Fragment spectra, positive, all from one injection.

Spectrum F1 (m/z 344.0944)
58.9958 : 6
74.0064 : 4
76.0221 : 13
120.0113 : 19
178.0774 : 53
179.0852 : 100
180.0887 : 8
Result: Likely formula C18H17NO4S ([M+H]+, ion C18H18NO4S+). Likely class: Fluorenes. Estimated probability 0.99. Retention 6.1 min. CE 55.
Candidates for C18H17NO4S [M+H]+, with the chance of each: Fmoc-cysteine, O=C(NC(CS)C(=O)O)OCC1c2ccccc2-c2ccccc21 (0.40); NC(CSC(=O)OCC1c2ccccc2-c2ccccc21)C(=O)O (0.26); not listed (0.34)
Assigned peaks: m/z 179.0852 C14H11+; m/z 178.0774 C14H10+•; m/z 120.0113 C3H6NO2S+; m/z 76.0221 C2H6NS+; m/z 58.9958 C2H3S+

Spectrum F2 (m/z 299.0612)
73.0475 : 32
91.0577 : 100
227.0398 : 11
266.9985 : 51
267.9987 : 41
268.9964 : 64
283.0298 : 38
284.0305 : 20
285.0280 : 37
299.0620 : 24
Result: Not annotated. Retention 6.4 min. CE 55.

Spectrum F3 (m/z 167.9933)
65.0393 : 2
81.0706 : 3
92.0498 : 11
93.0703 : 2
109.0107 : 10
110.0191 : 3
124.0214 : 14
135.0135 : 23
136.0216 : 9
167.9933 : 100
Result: Putatively 2-Mercaptobenzothiazole (C7H5NS2, [M+H]+): S=c1[nH]c2ccccc2s1. Belongs to Benzothiazoles. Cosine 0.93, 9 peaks. Retention 6.5 min. CE 55.
Assigned peaks: m/z 167.9933 C7H6NS2+ (precursor); m/z 136.0216 C7H6NS+; m/z 135.0135 C7H5NS+•; m/z 124.0214 C6H6NS+; m/z 110.0191 C6H6S+•; m/z 109.0107 C6H5S+; m/z 92.0498 C6H6N+; m/z 65.0393 C5H5+

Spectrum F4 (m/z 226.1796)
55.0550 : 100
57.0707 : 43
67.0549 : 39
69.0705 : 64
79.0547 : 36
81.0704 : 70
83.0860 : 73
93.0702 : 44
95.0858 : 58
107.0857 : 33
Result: Ion formula C13H24NO2+; adduct and structure open. Estimated probability 1.00. Retention 6.6 min. CE 55.
Assigned peaks: m/z 107.0857 C8H11+; m/z 95.0858 C7H11+; m/z 93.0702 C7H9+; m/z 83.0860 C6H11+; m/z 81.0704 C6H9+; m/z 79.0547 C6H7+; m/z 69.0705 C5H9+; m/z 67.0549 C5H7+; m/z 57.0707 C4H9+; m/z 55.0550 C4H7+

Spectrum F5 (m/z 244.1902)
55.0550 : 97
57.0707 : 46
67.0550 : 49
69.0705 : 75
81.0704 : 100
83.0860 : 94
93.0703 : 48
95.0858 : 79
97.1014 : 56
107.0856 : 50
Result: Likely formula C13H25NO3 ([M+H]+, ion C13H26NO3+). Estimated probability 0.90. Retention 6.6 min. CE 55.
Assigned peaks: m/z 107.0856 C8H11+; m/z 97.1014 C7H13+; m/z 95.0858 C7H11+; m/z 93.0703 C7H9+; m/z 83.0860 C6H11+; m/z 81.0704 C6H9+; m/z 69.0705 C5H9+; m/z 67.0550 C5H7+; m/z 57.0707 C4H9+; m/z 55.0550 C4H7+

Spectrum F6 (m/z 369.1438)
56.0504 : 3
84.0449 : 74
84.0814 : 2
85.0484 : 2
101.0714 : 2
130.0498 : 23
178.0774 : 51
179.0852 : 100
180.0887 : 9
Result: Likely formula C20H20N2O5 ([M+H]+, ion C20H21N2O5+). Likely class: Carboxylic acids and derivatives. Estimated probability 0.88. Retention 6.6 min. CE 55.
Candidates, with the chance of each: Fmoc-glutamine, NC(=O)CCC(NC(=O)OCC1c2ccccc2-c2ccccc21)C(=O)O as [M+H]+ (0.50); O=C(O)C1CCC(=O)N1C(=O)OCC1c2ccccc2-c2ccccc21 as [M+NH4]+ (0.04); O=C1CC(C(=O)O)N(C(=O)OCC2c3ccccc3-c3ccccc32)C1 as [M+NH4]+ (0.03); not listed (0.43)
Assigned peaks: m/z 179.0852 C14H11+; m/z 178.0774 C14H10+•; m/z 130.0498 C5H8NO3+; m/z 84.0449 C4H6NO+

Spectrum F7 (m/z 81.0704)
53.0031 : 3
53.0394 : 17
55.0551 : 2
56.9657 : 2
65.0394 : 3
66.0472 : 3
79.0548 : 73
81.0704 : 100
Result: Unknown. Retention 6.6 min. CE 55.

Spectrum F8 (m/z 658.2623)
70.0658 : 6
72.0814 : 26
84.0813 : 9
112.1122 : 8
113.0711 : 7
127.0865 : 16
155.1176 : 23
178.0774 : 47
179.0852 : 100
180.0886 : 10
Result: Formula C31H40FN7O4S2 ([M+H]+), rings plus double bonds: 15. No structure assigned. Retention 6.9 min. CE 55.
Assigned peaks: m/z 178.0774 C9H9FN3+; m/z 155.1176 C8H15N2O+; m/z 127.0865 C6H11N2O+; m/z 113.0711 C5H9N2O+; m/z 112.1122 C7H14N+; m/z 84.0813 C5H10N+; m/z 72.0814 C4H10N+; m/z 70.0658 C4H8N+

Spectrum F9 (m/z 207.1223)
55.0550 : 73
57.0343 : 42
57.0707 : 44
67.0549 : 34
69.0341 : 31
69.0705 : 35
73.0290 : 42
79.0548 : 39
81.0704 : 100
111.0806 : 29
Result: Likely formula C9H18O5 ([M+H]+, ion C9H19O5+). Estimated probability 0.94. Retention 7.0 min. CE 55.
Candidates for C9H18O5 [M+H]+, with the chance of each: 2-(hydroxymethyl)-6-propan-2-yloxane-3,4,5-triol, CC(C)C1OC(CO)C(O)C(O)C1O (0.11); 2-(1,2-dihydroxyethyl)-5-propan-2-yloxolane-3,4-diol, CC(C)C1OC(C(O)CO)C(O)C1O (0.04); not listed (0.85)
Assigned peaks: m/z 111.0806 C7H11O+; m/z 81.0704 C6H9+; m/z 79.0548 C6H7+; m/z 73.0290 C3H5O2+; m/z 69.0705 C5H9+; m/z 69.0341 C4H5O+; m/z 67.0549 C5H7+; m/z 57.0707 C4H9+; m/z 57.0343 C3H5O+; m/z 55.0550 C4H7+

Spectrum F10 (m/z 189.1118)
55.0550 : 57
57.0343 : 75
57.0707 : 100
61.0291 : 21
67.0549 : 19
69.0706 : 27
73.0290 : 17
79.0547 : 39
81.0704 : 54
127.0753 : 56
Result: Ion formula C9H17O4+; adduct and structure open. Estimated probability 0.99. Retention 7.0 min. CE 55.
Assigned peaks: m/z 127.0753 C7H11O2+; m/z 81.0704 C6H9+; m/z 79.0547 C6H7+; m/z 73.0290 C3H5O2+; m/z 69.0706 C5H9+; m/z 67.0549 C5H7+; m/z 61.0291 C2H5O2+; m/z 57.0707 C4H9+; m/z 57.0343 C3H5O+; m/z 55.0550 C4H7+

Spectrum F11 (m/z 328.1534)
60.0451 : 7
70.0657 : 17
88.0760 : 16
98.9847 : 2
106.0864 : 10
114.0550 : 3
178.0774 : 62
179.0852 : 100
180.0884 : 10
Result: Likely formula C19H21NO4 ([M+H]+, ion C19H22NO4+). Likely class: Fluorenes. Estimated probability 0.98. Retention 7.0 min. CE 55.
Candidates for C19H21NO4 [M+H]+, with the chance of each: CC(O)C(CO)NC(=O)OCC1c2ccccc2-c2ccccc21 (0.45); 9H-fluoren-9-ylmethyl N,N-bis(2-hydroxyethyl)carbamate, O=C(OCC1c2ccccc2-c2ccccc21)N(CCO)CCO (0.21); not listed (0.34)
Assigned peaks: m/z 179.0852 C14H11+; m/z 178.0774 C14H10+•; m/z 106.0864 C4H12NO2+; m/z 88.0760 C4H10NO+; m/z 70.0657 C4H8N+; m/z 60.0451 C2H6NO+

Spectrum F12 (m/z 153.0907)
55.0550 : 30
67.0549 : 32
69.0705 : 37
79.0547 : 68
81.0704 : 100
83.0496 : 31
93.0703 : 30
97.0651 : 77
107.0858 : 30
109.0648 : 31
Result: Likely formula C9H12O2 ([M+H]+, ion C9H13O2+). Estimated probability 0.73. Retention 7.0 min. CE 55.
Assigned peaks: m/z 109.0648 C7H9O+; m/z 107.0858 C8H11+; m/z 97.0651 C6H9O+; m/z 93.0703 C7H9+; m/z 83.0496 C5H7O+; m/z 81.0704 C6H9+; m/z 79.0547 C6H7+; m/z 69.0705 C5H9+; m/z 67.0549 C5H7+; m/z 55.0550 C4H7+

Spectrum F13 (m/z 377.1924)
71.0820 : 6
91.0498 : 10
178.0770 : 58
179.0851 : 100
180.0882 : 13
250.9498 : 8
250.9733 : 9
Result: No confident match or formula. Retention 7.1 min. CE 55.

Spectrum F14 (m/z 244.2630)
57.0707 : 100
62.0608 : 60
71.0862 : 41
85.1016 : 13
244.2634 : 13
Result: Likely formula C15H33NO ([M+H]+, ion C15H34NO+). Estimated probability 0.99. Retention 7.1 min. CE 55.
Candidates for C15H33NO [M+H]+, with the chance of each: 2-(tridecan-2-ylamino)ethanol, CCCCCCCCCCCC(C)NCCO (0.16); not listed (0.84)
Assigned peaks: m/z 244.2634 C15H34NO+ (precursor); m/z 85.1016 C6H13+; m/z 71.0862 C5H11+; m/z 62.0608 C2H8NO+; m/z 57.0707 C4H9+

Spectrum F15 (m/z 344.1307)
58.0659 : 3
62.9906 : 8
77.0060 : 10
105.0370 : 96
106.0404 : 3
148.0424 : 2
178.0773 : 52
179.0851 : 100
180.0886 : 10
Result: Ion formula C19H22NO3S+; adduct and structure open. Likely class: Fluorenes. Estimated probability 0.96. Retention 7.1 min. CE 55.
Assigned peaks: m/z 179.0851 C14H11+; m/z 178.0773 C14H10+•; m/z 105.0370 C4H9OS+; m/z 77.0060 C2H5OS+; m/z 62.9906 CH3OS+

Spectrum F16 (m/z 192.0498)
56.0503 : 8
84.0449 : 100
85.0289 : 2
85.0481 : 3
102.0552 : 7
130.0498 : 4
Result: Likely formula C6H9NO6 ([M+H]+, ion C6H10NO6+). Likely class: Carboxylic acids and derivatives. Estimated probability 0.97. Retention 7.2 min. CE 55.
Candidates for C6H9NO6 [M+H]+, with the chance of each: 2-amino-5-carboxyoxy-5-oxopentanoic acid, NC(CCC(=O)OC(=O)O)C(=O)O (0.27); 4-amino-5-carboxyoxy-5-oxopentanoic acid, NC(CCC(=O)O)C(=O)OC(=O)O (0.07); not listed (0.66)
Assigned peaks: m/z 102.0552 C4H8NO2+; m/z 84.0449 C4H6NO+; m/z 56.0503 C3H6N+

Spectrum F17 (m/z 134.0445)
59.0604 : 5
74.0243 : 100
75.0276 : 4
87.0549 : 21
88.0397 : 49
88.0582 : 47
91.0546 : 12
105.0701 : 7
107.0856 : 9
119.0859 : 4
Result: C4H7NO4, seen as [M+H]+; assigned to Aspartic acid, NC(CC(=O)O)C(=O)O. Likely class: Carboxylic acids and derivatives. Estimated probability 0.96. Retention 7.2 min. CE 55.
Candidates for C4H7NO4 [M+H]+, with the chance of each: Aspartic acid, NC(CC(=O)O)C(=O)O (0.96); not listed (0.04)
Assigned peaks: m/z 88.0397 C3H6NO2+; m/z 74.0243 C2H4NO2+

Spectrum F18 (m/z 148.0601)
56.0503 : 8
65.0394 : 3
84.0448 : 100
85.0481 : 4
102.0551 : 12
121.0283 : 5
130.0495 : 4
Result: Neutral formula C5H9NO4 ([M+H]+); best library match glutamic acid, SMILES NC(CCC(=O)O)C(=O)O. Regioisomers cannot be ruled out by MS2. (Organic acids and derivatives / Carboxylic acids and derivatives). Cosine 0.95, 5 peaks. Retention 7.2 min. CE 55.
Assigned peaks: m/z 130.0495 C5H8NO3+; m/z 102.0551 C4H8NO2+; m/z 84.0448 C4H6NO+; m/z 56.0503 C3H6N+

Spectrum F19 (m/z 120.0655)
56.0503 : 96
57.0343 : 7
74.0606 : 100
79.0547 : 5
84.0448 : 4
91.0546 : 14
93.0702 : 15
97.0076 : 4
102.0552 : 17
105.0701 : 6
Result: Likely formula C4H9NO3 ([M+H]+, ion C4H10NO3+). Likely class: Carboxylic acids and derivatives. Estimated probability 0.98. Retention 7.4 min. CE 55.
Candidates for C4H9NO3 [M+H]+, with the chance of each: threonine, CC(O)C(N)C(=O)O (0.16); not listed (0.84)
Assigned peaks: m/z 102.0552 C4H8NO2+; m/z 84.0448 C4H6NO+; m/z 74.0606 C3H8NO+; m/z 57.0343 C3H5O+; m/z 56.0503 C3H6N+

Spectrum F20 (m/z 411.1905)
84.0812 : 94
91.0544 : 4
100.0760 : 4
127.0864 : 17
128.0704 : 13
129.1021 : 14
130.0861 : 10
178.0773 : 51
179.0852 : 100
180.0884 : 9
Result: Likely formula C23H26N2O5 ([M+H]+, ion C23H27N2O5+). Likely class: Fluorenes. Estimated probability 0.98. Retention 7.4 min. CE 55.
Candidates for C23H26N2O5 [M+H]+, with the chance of each: CC(=O)NCCCCC(NC(=O)OCC1c2ccccc2-c2ccccc21)C(=O)O (0.26); CC(=O)NC(CCCCNC(=O)OCC1c2ccccc2-c2ccccc21)C(=O)O (in silico) (0.09); not listed (0.65)
Assigned peaks: m/z 179.0852 C14H11+; m/z 178.0773 C14H10+•; m/z 130.0861 C6H12NO2+; m/z 129.1021 C6H13N2O+; m/z 128.0704 C6H10NO2+; m/z 127.0864 C6H11N2O+; m/z 100.0760 C5H10NO+; m/z 84.0812 C5H10N+

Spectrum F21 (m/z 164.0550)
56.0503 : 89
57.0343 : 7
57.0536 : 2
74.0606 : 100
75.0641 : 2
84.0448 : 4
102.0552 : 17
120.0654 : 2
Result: Likely formula C5H9NO5 ([M+H]+, ion C5H10NO5+). Likely class: Carboxylic acids and derivatives. Estimated probability 0.99. Retention 7.4 min. CE 55.
Candidates for C5H9NO5 [M+H]+, with the chance of each: 2-(carboxyamino)-3-hydroxybutanoic acid, CC(O)C(NC(=O)O)C(=O)O (0.26); 2-amino-3-carboxyoxybutanoic acid, CC(OC(=O)O)C(N)C(=O)O (0.08); CC(O)C(N)C(=O)OC(=O)O (in silico) (0.05); not listed (0.61)
Assigned peaks: m/z 102.0552 C4H8NO2+; m/z 84.0448 C4H6NO+; m/z 74.0606 C3H8NO+; m/z 57.0343 C3H5O+; m/z 56.0503 C3H6N+

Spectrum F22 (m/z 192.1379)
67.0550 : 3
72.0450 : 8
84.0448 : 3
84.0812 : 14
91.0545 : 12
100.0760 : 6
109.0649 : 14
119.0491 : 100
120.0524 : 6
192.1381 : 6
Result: Likely formula C12H17NO ([M+H]+, ion C12H18NO+). Likely class: Benzene and substituted derivatives. Estimated probability 0.99. Retention 7.4 min. CE 55.
Candidates for C12H17NO [M+H]+, with the chance of each: DEET, CCN(CC)C(=O)c1cccc(C)c1 (0.22); not listed (0.78)
Assigned peaks: m/z 192.1381 C12H18NO+ (precursor); m/z 119.0491 C8H7O+; m/z 109.0649 C7H9O+; m/z 100.0760 C5H10NO+; m/z 91.0545 C7H7+; m/z 84.0812 C5H10N+; m/z 72.0450 C3H6NO+

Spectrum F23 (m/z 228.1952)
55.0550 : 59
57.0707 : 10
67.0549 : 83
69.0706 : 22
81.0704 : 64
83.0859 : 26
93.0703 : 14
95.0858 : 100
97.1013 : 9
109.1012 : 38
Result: Ion formula C13H26NO2+; adduct and structure open. Estimated probability 1.00. Retention 7.5 min. CE 55.
Assigned peaks: m/z 109.1012 C8H13+; m/z 97.1013 C7H13+; m/z 95.0858 C7H11+; m/z 93.0703 C7H9+; m/z 83.0859 C6H11+; m/z 81.0704 C6H9+; m/z 69.0706 C5H9+; m/z 67.0549 C5H7+; m/z 57.0707 C4H9+; m/z 55.0550 C4H7+

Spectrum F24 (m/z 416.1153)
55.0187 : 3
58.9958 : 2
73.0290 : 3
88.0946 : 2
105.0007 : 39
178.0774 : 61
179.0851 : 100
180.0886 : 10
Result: Ion formula C21H22NO6S+; adduct and structure open. Likely class: Fluorenes. Estimated probability 0.97. Retention 7.5 min. CE 55.
Assigned peaks: m/z 179.0851 C14H11+; m/z 178.0774 C14H10+•; m/z 105.0007 C3H5O2S+

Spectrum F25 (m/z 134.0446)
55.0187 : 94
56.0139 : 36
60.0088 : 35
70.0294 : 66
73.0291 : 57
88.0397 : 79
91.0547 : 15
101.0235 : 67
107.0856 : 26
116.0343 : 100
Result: Likely formula C4H7NO4 ([M+H]+, ion C4H8NO4+). Estimated probability 0.99. Retention 7.6 min. CE 55.
Candidates for C4H7NO4 [M+H]+, with the chance of each: 4-(hydroxyamino)-4-oxobutanoic acid, O=C(O)CCC(=O)NO (0.44); N,4-dihydroxy-2-oxobutanamide, O=C(CCO)C(=O)NO (0.05); N,4-dihydroxy-3-oxobutanamide, O=C(CO)CC(=O)NO (0.05); N-hydroperoxy-4-oxobutanamide, O=CCCC(=O)NOO (0.05); 3-(hydroxyamino)-2-methyl-3-oxopropanoic acid, CC(C(=O)O)C(=O)NO (0.04); not listed (0.37)
Assigned peaks: m/z 116.0343 C4H6NO3+; m/z 88.0397 C3H6NO2+; m/z 73.0291 C3H5O2+; m/z 70.0294 C3H4NO+; m/z 60.0088 CH2NO2+; m/z 56.0139 C2H2NO+; m/z 55.0187 C3H3O+

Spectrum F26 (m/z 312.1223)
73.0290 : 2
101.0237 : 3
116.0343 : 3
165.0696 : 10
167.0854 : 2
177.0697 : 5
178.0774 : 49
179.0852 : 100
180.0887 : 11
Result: Ion formula C18H18NO4+; adduct and structure open. Estimated probability 0.98. Retention 7.6 min. CE 55.
Assigned peaks: m/z 179.0852 C14H11+; m/z 178.0774 C14H10+•; m/z 177.0697 C14H9+; m/z 165.0696 C13H9+

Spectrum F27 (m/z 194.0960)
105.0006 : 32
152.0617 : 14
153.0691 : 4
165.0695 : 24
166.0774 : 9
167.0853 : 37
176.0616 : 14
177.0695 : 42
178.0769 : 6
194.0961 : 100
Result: Ion formula C14H12N+; adduct and structure open. Estimated probability 1.00. Retention 7.7 min. CE 55.
Assigned peaks: m/z 194.0961 C14H12N+ (precursor); m/z 177.0695 C14H9+; m/z 176.0616 C14H8+•; m/z 167.0853 C13H11+; m/z 166.0774 C13H10+•; m/z 165.0695 C13H9+; m/z 153.0691 C12H9+; m/z 152.0617 C12H8+•

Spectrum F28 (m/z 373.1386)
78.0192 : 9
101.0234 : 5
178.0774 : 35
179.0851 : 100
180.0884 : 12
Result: Likely formula C19H17NO6 ([M+NH4]+, ion C19H21N2O6+). Likely class: Fluorenes. Estimated probability 0.97. Retention 7.7 min. CE 55.
Candidates for C19H17NO6 [M+NH4]+, with the chance of each: O=C(O)CCC(=O)NOC(=O)OCC1c2ccccc2-c2ccccc21 (0.17); O=C(O)CCC(=O)ONC(=O)OCC1c2ccccc2-c2ccccc21 (in silico) (0.06); O=C(O)CCC(=O)NOC(=O)OCc1cccc2c1Cc1ccccc1-2 (0.03); not listed (0.74)
Assigned peaks: m/z 179.0851 C14H11+; m/z 178.0774 C14H10+•; m/z 101.0234 C4H5O3+; m/z 78.0192 CH4NO3+

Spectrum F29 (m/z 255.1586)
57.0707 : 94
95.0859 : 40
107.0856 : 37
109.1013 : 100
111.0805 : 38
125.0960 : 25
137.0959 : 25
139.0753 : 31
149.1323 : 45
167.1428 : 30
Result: Likely formula C14H22O4 ([M+H]+, ion C14H23O4+). Estimated probability 0.91. Retention 7.8 min. CE 55.
Assigned peaks: m/z 167.1428 C11H19O+; m/z 149.1323 C11H17+; m/z 139.0753 C8H11O2+; m/z 137.0959 C9H13O+; m/z 125.0960 C8H13O+; m/z 111.0805 C7H11O+; m/z 109.1013 C8H13+; m/z 107.0856 C8H11+; m/z 95.0859 C7H11+; m/z 57.0707 C4H9+

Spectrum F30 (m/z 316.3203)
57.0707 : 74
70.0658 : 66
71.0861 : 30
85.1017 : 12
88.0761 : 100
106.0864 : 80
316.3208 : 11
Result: Ion formula C19H42NO2+; adduct and structure open. Estimated probability 1.00. Retention 7.9 min. CE 55.
Assigned peaks: m/z 316.3208 C19H42NO2+ (precursor); m/z 85.1017 C6H13+; m/z 71.0861 C5H11+; m/z 57.0707 C4H9+

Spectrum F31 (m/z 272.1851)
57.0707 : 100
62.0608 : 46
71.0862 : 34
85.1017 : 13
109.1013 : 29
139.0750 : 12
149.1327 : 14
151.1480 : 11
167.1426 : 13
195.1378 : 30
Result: Ion formula C14H26NO4+; adduct and structure open. Estimated probability 0.96. Retention 7.9 min. CE 55.
Assigned peaks: m/z 195.1378 C12H19O2+; m/z 167.1426 C11H19O+; m/z 151.1480 C11H19+; m/z 149.1327 C11H17+; m/z 139.0750 C8H11O2+; m/z 109.1013 C8H13+; m/z 85.1017 C6H13+; m/z 71.0862 C5H11+; m/z 57.0707 C4H9+

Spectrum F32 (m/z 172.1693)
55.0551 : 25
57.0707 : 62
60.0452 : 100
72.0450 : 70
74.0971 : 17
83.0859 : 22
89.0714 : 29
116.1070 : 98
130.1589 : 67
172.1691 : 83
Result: Likely formula C10H21NO ([M+H]+, ion C10H22NO+). Likely class: Carboxylic acids and derivatives. Estimated probability 0.97. Retention 7.9 min. CE 55.
Candidates for C10H21NO [M+H]+, with the chance of each: N,N-Dibutylacetamide, CCCCN(CCCC)C(C)=O (0.50); not listed (0.50)
Assigned peaks: m/z 172.1691 C10H22NO+ (precursor); m/z 130.1589 C8H20N+; m/z 116.1070 C6H14NO+; m/z 83.0859 C6H11+; m/z 74.0971 C4H12N+; m/z 72.0450 C3H6NO+; m/z 60.0452 C2H6NO+; m/z 57.0707 C4H9+; m/z 55.0551 C4H7+

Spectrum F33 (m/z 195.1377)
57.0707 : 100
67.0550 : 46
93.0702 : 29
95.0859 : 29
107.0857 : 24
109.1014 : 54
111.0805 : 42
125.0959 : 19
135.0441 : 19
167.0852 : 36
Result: Ion formula C12H19O2+; adduct and structure open. Estimated probability 1.00. Retention 7.9 min. CE 55.
Assigned peaks: m/z 125.0959 C8H13O+; m/z 111.0805 C7H11O+; m/z 109.1014 C8H13+; m/z 107.0857 C8H11+; m/z 95.0859 C7H11+; m/z 93.0702 C7H9+; m/z 67.0550 C5H7+; m/z 57.0707 C4H9+

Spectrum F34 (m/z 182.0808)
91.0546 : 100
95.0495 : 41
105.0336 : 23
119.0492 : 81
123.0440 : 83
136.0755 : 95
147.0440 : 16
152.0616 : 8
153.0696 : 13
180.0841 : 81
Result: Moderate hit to Tyrosine, NC(Cc1ccc(O)cc1)C(=O)O; C9H11NO3 as [M+H]+. The formula is firmer than the structure. Class: Organic acids and derivatives > Carboxylic acids and derivatives. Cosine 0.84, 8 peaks. Retention 7.9 min. CE 55.
Assigned peaks: m/z 147.0440 C9H7O2+; m/z 136.0755 C8H10NO+; m/z 123.0440 C7H7O2+; m/z 119.0492 C8H7O+; m/z 95.0495 C6H7O+; m/z 91.0546 C7H7+

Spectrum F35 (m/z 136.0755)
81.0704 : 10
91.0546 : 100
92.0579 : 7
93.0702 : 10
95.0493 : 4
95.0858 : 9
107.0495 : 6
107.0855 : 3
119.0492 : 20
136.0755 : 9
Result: Ion formula C8H10NO+; adduct and structure open. Possibly formed in the source. Estimated probability 1.00. Retention 7.9 min. CE 55.
Assigned peaks: m/z 136.0755 C8H10NO+ (precursor); m/z 119.0492 C8H7O+; m/z 107.0495 C7H7O+; m/z 93.0702 C7H9+; m/z 91.0546 C7H7+; m/z 81.0704 C6H9+

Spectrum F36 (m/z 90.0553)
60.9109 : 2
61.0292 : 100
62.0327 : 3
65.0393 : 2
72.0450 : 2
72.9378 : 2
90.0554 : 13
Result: Ion formula C3H8NO2+; adduct and structure open. Estimated probability 0.92. Retention 8.0 min. CE 55.
Assigned peaks: m/z 90.0554 C3H8NO2+ (precursor); m/z 61.0292 C2H5O2+

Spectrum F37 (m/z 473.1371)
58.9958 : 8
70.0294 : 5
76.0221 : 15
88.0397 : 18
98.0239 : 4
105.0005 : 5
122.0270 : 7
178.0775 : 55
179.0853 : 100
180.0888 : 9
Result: Ion formula C23H25N2O7S+; adduct and structure open. Estimated probability 0.98. Retention 8.1 min. CE 55.
Assigned peaks: m/z 122.0270 C3H8NO2S+; m/z 105.0005 C3H5O2S+; m/z 98.0239 C4H4NO2+; m/z 88.0397 C3H6NO2+; m/z 76.0221 C2H6NS+; m/z 70.0294 C3H4NO+; m/z 58.9958 C2H3S+

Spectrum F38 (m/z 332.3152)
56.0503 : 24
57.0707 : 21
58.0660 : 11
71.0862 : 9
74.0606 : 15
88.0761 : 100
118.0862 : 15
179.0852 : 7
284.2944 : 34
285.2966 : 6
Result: Ion formula C19H42NO3+; adduct and structure open. Likely class: Organonitrogen compounds. Estimated probability 0.97. Retention 8.1 min. CE 55.
Candidates for C19H42NO3 [M]+, with the chance of each: CCCCCCCCCCCCCCC[N+](O)(CCO)CCO (in silico) (0.14); not listed (0.86)
Assigned peaks: m/z 284.2944 C18H38NO+; m/z 118.0862 C5H12NO2+; m/z 88.0761 C4H10NO+; m/z 74.0606 C3H8NO+; m/z 71.0862 C5H11+; m/z 58.0660 C3H8N+; m/z 57.0707 C4H9+; m/z 56.0503 C3H6N+

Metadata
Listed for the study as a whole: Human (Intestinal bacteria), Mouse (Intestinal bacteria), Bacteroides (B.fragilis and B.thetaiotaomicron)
Mass spectrometer: Thermo Q-Exactive HF
Preparation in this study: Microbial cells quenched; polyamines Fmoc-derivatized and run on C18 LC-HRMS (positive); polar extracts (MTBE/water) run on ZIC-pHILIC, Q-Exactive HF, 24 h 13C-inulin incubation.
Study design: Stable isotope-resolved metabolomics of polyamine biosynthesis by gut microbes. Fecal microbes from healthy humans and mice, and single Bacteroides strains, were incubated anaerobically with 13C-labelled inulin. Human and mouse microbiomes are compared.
Method: Fmoc-derivatization-LC-HRMS
Time: 24 h
Material: microbial cells
Treatment: 13C-labelled inulin tracer
Dataset: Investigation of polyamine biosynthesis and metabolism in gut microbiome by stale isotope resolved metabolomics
